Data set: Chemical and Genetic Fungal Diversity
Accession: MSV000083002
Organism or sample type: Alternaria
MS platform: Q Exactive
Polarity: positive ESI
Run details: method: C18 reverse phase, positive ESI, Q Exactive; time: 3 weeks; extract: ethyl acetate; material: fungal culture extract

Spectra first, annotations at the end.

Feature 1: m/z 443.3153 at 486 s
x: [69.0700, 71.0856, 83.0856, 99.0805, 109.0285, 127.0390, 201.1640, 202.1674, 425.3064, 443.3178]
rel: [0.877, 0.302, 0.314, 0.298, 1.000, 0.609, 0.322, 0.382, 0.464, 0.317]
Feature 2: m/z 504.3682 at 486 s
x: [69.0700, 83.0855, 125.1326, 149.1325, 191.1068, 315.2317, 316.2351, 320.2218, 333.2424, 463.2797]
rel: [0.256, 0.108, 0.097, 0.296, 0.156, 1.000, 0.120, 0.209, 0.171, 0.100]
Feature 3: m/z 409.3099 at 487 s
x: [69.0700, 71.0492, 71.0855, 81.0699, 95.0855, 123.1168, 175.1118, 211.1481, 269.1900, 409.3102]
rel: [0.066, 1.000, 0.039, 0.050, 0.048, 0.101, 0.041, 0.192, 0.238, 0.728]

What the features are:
1 (443.3153): Ion formula C28H43O4+; adduct and structure open.
Assigned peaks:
69.0700 = C5H9+
71.0856 = C5H11+
83.0856 = C6H11+
99.0805 = C6H11O+
109.0285 = C6H5O2+
127.0390 = C6H7O3+
201.1640 = C15H21+
425.3064 = C28H41O3+ loss of H2O
443.3178 = precursor
2 (504.3682): Ion formula C30H50NO5+; adduct and structure open. Confidence 0.96.
Assigned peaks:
69.0700 = C5H9+
83.0855 = C6H11+
125.1326 = C9H17+
149.1325 = C11H17+
191.1068 = C12H15O2+
315.2317 = C21H31O2+
320.2218 = C19H30NO3+
333.2424 = C21H33O3+
3 (409.3099): Ion formula C28H41O2+; adduct and structure open.
Assigned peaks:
69.0700 = C5H9+
71.0492 = C4H7O+
81.0699 = C6H9+
95.0855 = C7H11+
123.1168 = C9H15+
175.1118 = C12H15O+
211.1481 = C16H19+
269.1900 = C19H25O+
409.3102 = precursor
